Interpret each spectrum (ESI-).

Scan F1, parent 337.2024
very strong (> 70 %): 337.2024 [C19H29O5- (precursor)]
strong (30–70 %): 319.1917 [C19H27O4-]
medium (10–30 %): 123.0819 [C8H11O-]
weak (≤ 10 %): 153.0925 [C9H13O2-] 275.2016 [C18H27O2-] 57.0340 [C3H5O-] 257.1913 [C18H25O-] 125.0975 [C8H13O-] 165.0923 [C10H13O2-] 301.1812 [C19H25O3-]
Call: Likely formula C19H30O5 ([M-H]-, ion C19H29O5-). (p = 0.99).

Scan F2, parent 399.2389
very strong (> 70 %): 303.1968 [C19H27O3-]
strong (30–70 %): 285.1868 [C19H25O2-]
medium (10–30 %): 59.0133 [C2H3O2-] 66.0267
Call: Ion formula C21H35O7-; adduct and structure open. (p = 0.93).

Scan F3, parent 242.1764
very strong (> 70 %): 242.1764 [C13H24NO3- (precursor)]
medium (10–30 %): 225.1499 [C13H21O3-] 181.1601 [C12H21O-]
weak (≤ 10 %): 224.1658 [C13H22NO2-] 226.1534 174.9563 182.1635 198.1867 [C12H24NO-] 66.0267 146.9615
Call: Likely formula C13H25NO3 ([M-H]-, ion C13H24NO3-). Class: Fatty Acyls. (p = 0.99).
Structure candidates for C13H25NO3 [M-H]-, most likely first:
  13-amino-13-oxotridecanoic acid, NC(=O)CCCCCCCCCCCC(=O)O (in silico) (0.17)
  none of these (0.83)

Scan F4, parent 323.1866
very strong (> 70 %): 123.0819 [C8H11O-] 323.1866 [C18H27O5- (precursor)]
medium (10–30 %): 129.0561 [C6H9O3-] 167.0716 [C9H11O3-] 185.0822 [C9H13O4-] 155.1082 [C9H15O2-] 71.0499 [C4H7O-]
weak (≤ 10 %): 125.0612 121.0662 [C8H9O-] 95.0502 [C6H7O-]
Call: Likely formula C18H28O5 ([M-H]-, ion C18H27O5-). (p = 0.93).

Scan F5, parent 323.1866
very strong (> 70 %): 123.0820 [C8H11O-] 323.1866 [C18H27O5- (precursor)]
medium (10–30 %): 185.0822 [C9H13O4-] 167.0717 [C9H11O3-] 155.1081 [C9H15O2-] 125.0612
weak (≤ 10 %): 141.0926 [C8H13O2-] 81.0344 [C5H5O-] 129.0562 [C6H9O3-] 121.0663 [C8H9O-]
Call: Likely formula C18H28O5 ([M-H]-, ion C18H27O5-). (p = 0.93).

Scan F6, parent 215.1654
very strong (> 70 %): 115.0768 [C6H11O2-]
weak (≤ 10 %): 215.1654 [C12H23O3- (precursor)] 116.0802
Call: Ion formula C12H23O3-; adduct and structure open. (p = 0.93).

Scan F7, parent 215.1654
very strong (> 70 %): 115.0768 [C6H11O2-]
medium (10–30 %): 215.1654 [C12H23O3- (precursor)]
weak (≤ 10 %): 116.0801
Call: Ion formula C12H23O3-; adduct and structure open. (p = 0.93).

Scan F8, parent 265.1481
very strong (> 70 %): 265.1480 [C12H25O4S- (precursor)]
strong (30–70 %): 96.9602 [HO4S-]
Call: [M-H]- of C12H26O4S: Dodecyl sulfate, CCCCCCCCCCCCOS(=O)(=O)O, or an isomer much like it. Class: Organic sulfuric acids and derivatives. (p = 0.91).
Structure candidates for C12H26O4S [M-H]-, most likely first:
  Dodecyl sulfate, CCCCCCCCCCCCOS(=O)(=O)O (0.91)
  none of these (0.09)

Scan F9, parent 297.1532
very strong (> 70 %): 297.1532 [C16H25O3S- (precursor)]
medium (10–30 %): 183.0123 [C8H7O3S-]
weak (≤ 10 %): 184.0155
Call: Likely formula C16H26O3S ([M-H]-, ion C16H25O3S-). Class: Benzene and substituted derivatives. (p = 1.00).
Structure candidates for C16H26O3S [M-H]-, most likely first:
  4-decan-3-ylbenzenesulfonic acid, CCCCCCCC(CC)c1ccc(S(=O)(=O)O)cc1 (0.19)
  4-decan-2-ylbenzenesulfonic acid, CCCCCCCCC(C)c1ccc(S(=O)(=O)O)cc1 (0.07)
  4-decylbenzenesulfonic acid, CCCCCCCCCCc1ccc(S(=O)(=O)O)cc1 (0.05)
  4-decan-5-ylbenzenesulfonic acid, CCCCCC(CCCC)c1ccc(S(=O)(=O)O)cc1 (0.04)
  C10-LAS, CCCCCCC(CCC)c1ccc(S(=O)(=O)O)cc1 (0.04)
  none of these (0.61)

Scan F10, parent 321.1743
very strong (> 70 %): 80.9650 [HO3S-] 321.1743 [C15H29O5S- (precursor)]
weak (≤ 10 %): 71.0135 [C3H3O2-] 134.9762 [C3H3O4S-]
Call: Likely formula C15H30O5S ([M-H]-, ion C15H29O5S-). Class: Fatty Acyls. (p = 1.00).
Structure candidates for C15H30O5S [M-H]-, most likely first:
  3-dodecoxy-3-oxopropane-1-sulfonic acid, CCCCCCCCCCCCOC(=O)CCS(=O)(=O)O (0.48)
  none of these (0.52)

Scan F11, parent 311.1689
very strong (> 70 %): 311.1689 [C17H27O3S- (precursor)]
medium (10–30 %): 183.0123 [C8H7O3S-]
weak (≤ 10 %): 184.0153 170.0046
Call: Likely formula C17H28O3S ([M-H]-, ion C17H27O3S-). (p = 0.99).
Structure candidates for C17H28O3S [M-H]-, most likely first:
  4-undecan-3-ylbenzenesulfonic acid, CCCCCCCCC(CC)c1ccc(S(=O)(=O)O)cc1 (0.13)
  4-undecan-6-ylbenzenesulfonic acid, CCCCCC(CCCCC)c1ccc(S(=O)(=O)O)cc1 (0.11)
  C11-LAS, CCCCCCC(CCCC)c1ccc(S(=O)(=O)O)cc1 (0.07)
  4-undecan-2-ylbenzenesulfonic acid, CCCCCCCCCC(C)c1ccc(S(=O)(=O)O)cc1 (0.07)
  none of these (0.62)

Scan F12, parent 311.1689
very strong (> 70 %): 311.1689 [C17H27O3S- (precursor)]
medium (10–30 %): 183.0123 [C8H7O3S-]
weak (≤ 10 %): 184.0204 [C8H8O3S-•] 216.0100 174.9563
Call: Likely formula C17H28O3S ([M-H]-, ion C17H27O3S-). Class: Benzene and substituted derivatives. (p = 0.96).
Structure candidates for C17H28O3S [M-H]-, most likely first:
  4-undecan-3-ylbenzenesulfonic acid, CCCCCCCCC(CC)c1ccc(S(=O)(=O)O)cc1 (0.13)
  4-undecan-6-ylbenzenesulfonic acid, CCCCCC(CCCCC)c1ccc(S(=O)(=O)O)cc1 (0.11)
  C11-LAS, CCCCCCC(CCCC)c1ccc(S(=O)(=O)O)cc1 (0.07)
  4-undecan-2-ylbenzenesulfonic acid, CCCCCCCCCC(C)c1ccc(S(=O)(=O)O)cc1 (0.07)
  none of these (0.62)
